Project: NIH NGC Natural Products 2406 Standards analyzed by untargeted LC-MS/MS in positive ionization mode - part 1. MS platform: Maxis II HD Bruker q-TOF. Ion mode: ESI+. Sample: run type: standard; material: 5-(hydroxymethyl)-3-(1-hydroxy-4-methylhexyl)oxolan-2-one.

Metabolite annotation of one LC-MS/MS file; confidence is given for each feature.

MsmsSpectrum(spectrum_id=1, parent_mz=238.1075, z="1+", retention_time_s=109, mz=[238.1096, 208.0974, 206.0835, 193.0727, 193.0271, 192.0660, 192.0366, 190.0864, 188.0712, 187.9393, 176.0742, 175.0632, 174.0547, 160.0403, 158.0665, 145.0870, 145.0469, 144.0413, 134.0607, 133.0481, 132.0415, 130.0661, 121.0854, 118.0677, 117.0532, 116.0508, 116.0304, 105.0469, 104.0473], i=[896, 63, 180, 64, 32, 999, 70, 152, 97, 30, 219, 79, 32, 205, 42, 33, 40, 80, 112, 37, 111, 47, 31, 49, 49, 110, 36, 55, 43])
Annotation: The ion is C12H16NO4+. Estimated probability 0.91.
Peaks:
238.1096 = C12H16NO4+ (precursor)
208.0974 = C11H14NO3+ loss of CH2O
206.0835 = C11H12NO3+ loss of CH4O
192.0660 = C10H10NO3+ loss of C2H6O
190.0864 = C11H12NO2+ loss of CH4O2
188.0712 = C11H10NO2+ loss of CH6O2
160.0403 = C9H6NO2+ loss of C3H10O2
134.0607 = C8H8NO+
130.0661 = C9H8N+
116.0508 = C8H6N+

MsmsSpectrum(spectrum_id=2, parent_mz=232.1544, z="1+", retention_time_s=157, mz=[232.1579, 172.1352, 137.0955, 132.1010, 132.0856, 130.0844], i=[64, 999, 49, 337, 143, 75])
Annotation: The ion is C11H22NO4+. Estimated probability 0.98.
Peaks:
172.1352 = C9H18NO2+ loss of C2H4O2
137.0955 = C9H13O+ loss of C2H9NO3
132.1010 = C6H14NO2+
130.0844 = C6H12NO2+

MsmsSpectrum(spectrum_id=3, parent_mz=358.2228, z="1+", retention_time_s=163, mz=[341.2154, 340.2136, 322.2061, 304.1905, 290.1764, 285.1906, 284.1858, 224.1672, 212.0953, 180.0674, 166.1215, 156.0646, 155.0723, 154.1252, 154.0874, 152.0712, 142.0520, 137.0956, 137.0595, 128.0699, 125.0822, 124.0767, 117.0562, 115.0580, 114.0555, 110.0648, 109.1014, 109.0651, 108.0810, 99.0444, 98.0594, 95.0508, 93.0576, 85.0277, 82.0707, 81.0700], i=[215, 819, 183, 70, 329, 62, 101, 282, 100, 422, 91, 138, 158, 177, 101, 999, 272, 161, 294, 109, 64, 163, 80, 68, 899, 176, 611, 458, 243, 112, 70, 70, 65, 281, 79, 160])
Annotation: Ion C18H32NO6+, likely [M+H]+ of C18H31NO6; structure open. Class: Hydroxy acids and derivatives. Estimated probability 0.90.
Peaks:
340.2136 = C18H30NO5+ loss of H2O
304.1905 = C18H26NO3+ loss of 3 H2O
290.1764 = C17H24NO3+ loss of CH8O3
284.1858 = C15H26NO4+ loss of C3H6O2
224.1672 = C13H22NO2+
180.0674 = C9H10NO3+
166.1215 = C10H16NO+
156.0646 = C7H10NO3+
154.0874 = C8H12NO2+
152.0712 = C8H10NO2+
137.0956 = C9H13O+
137.0595 = C8H9O2+
128.0699 = C6H10NO2+
124.0767 = C7H10NO+
117.0562 = C5H9O3+
114.0555 = C5H8NO2+
109.1014 = C8H13+
109.0651 = C7H9O+
108.0810 = C7H10N+
99.0444 = C5H7O2+
98.0594 = C5H8NO+
95.0508 = C6H7O+
85.0277 = C4H5O2+
81.0700 = C6H9+
Ranked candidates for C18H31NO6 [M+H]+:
CCC=C(C)C(O)C(C)C(=O)NCC(=O)C(C)C(O)C(C)C(=O)OC (35%)
other (65%)

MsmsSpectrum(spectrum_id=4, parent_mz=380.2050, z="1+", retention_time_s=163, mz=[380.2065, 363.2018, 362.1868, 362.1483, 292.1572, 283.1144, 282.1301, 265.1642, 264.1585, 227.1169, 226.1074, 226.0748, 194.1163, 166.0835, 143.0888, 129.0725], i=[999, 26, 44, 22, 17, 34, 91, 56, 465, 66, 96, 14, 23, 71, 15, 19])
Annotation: Ion C18H31NNaO6+, likely [M+Na]+ of C18H31NO6; structure open. Estimated probability 0.93.
Peaks:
380.2065 = C18H31NNaO6+ (precursor)
282.1301 = C12H21NNaO5+ loss of C6H10O
166.0835 = C7H13NNaO2+
Ranked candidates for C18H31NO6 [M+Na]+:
CCC=C(C)C(O)C(C)C(=O)NCC(=O)C(C)C(O)C(C)C(=O)OC (19%)
other (81%)

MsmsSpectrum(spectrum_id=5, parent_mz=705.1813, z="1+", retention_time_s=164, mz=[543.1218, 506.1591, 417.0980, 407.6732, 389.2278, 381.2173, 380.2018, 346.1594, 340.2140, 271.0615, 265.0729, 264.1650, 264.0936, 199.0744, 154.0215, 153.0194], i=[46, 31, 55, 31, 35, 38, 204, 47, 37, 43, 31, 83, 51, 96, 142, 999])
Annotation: Ion C36H33O15+, likely [M+H]+ of C36H32O15; structure open. Estimated probability 0.92.
Peaks:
271.0615 = C15H11O5+
199.0744 = C13H11O2+
153.0194 = C7H5O4+
Ranked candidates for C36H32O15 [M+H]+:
O=C1c2c(O)cc(O)cc2OC(c2ccc(O)cc2)C1C1C(=O)c2c(O)cc(OC3OC(CO)C(O)C(O)C3O)cc2OC1c1ccc(O)cc1 (16%)
O=C1c2c(O)cc(O)cc2OC(c2ccc(O)cc2)C1C1C(=O)c2c(O)cc(OCC3OC(O)C(O)C(O)C3O)cc2OC1c1ccc(O)cc1 (4%)
other (80%)

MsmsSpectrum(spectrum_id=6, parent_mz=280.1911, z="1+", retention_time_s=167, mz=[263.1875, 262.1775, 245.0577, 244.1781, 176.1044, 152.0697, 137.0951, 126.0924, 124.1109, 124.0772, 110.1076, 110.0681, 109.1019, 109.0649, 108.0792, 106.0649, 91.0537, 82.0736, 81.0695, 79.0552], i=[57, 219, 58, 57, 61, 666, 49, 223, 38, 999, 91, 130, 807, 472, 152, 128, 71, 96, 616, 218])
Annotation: The ion is C16H26NO3+. Estimated probability 0.96.
Peaks:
262.1775 = C16H24NO2+ loss of H2O
152.0697 = C8H10NO2+
137.0951 = C9H13O+
126.0924 = C7H12NO+
124.0772 = C7H10NO+
109.1019 = C8H13+
109.0649 = C7H9O+
108.0792 = C7H10N+
106.0649 = C7H8N+
91.0537 = C7H7+
81.0695 = C6H9+
79.0552 = C6H7+

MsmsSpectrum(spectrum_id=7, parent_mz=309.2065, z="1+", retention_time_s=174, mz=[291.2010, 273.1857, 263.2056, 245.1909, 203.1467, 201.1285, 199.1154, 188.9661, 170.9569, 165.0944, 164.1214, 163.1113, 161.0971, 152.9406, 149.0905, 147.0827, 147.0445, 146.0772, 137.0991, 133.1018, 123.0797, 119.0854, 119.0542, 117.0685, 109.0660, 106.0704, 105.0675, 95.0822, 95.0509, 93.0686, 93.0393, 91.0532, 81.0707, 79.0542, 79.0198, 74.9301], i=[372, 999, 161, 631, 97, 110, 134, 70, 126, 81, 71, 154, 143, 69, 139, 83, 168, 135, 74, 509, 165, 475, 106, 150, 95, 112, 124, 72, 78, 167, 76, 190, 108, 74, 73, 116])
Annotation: The ion is C18H29O4+. Estimated probability 0.98.
Peaks:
273.1857 = C18H25O2+ loss of 2 H2O
245.1909 = C17H25O+ loss of CH2O2 + H2O
163.1113 = C11H15O+
161.0971 = C11H13O+
147.0445 = C9H7O2+
133.1018 = C10H13+
123.0797 = C8H11O+
119.0854 = C9H11+
117.0685 = C9H9+
109.0660 = C7H9O+
95.0509 = C6H7O+
93.0686 = C7H9+
91.0532 = C7H7+
81.0707 = C6H9+
79.0542 = C6H7+
79.0198 = C5H3O+
Ranked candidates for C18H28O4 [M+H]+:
CCC(O)C=CC1C=CC(=O)C1CCCCCCCC(=O)O (4%)
16-B1-PhytoP (LMFA02030004), CCC(O)C=CC1=C(CCCCCCCC(=O)O)C(=O)CC1 (4%)
9-B1-PhytoP, CCC1=C(C=CC(O)CCCCCCCC(=O)O)C(=O)CC1 (3%)
other (89%)

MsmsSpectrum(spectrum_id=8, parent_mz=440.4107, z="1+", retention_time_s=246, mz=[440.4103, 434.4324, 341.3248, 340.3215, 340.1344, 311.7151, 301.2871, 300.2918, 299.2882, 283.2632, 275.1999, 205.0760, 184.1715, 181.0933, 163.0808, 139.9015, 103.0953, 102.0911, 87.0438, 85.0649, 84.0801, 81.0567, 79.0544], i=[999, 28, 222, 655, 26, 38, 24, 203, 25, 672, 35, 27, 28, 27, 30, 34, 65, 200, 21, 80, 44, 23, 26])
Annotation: Ion C27H54NO3+, likely [M+H]+ of C27H53NO3; structure open. Estimated probability 0.93.
Peaks:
440.4103 = C27H54NO3+ (precursor)
340.3215 = C21H42NO2+
300.2918 = C18H38NO2+
283.2632 = C18H35O2+
184.1715 = C11H22NO+
102.0911 = C5H12NO+
85.0649 = C5H9O+
84.0801 = C5H10N+
Ranked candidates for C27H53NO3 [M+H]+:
CCCCCCCCCCCCCCCC(=O)OCCN1C(C)(C)CC(O)CC1(C)C (in silico) (20%)
other (80%)
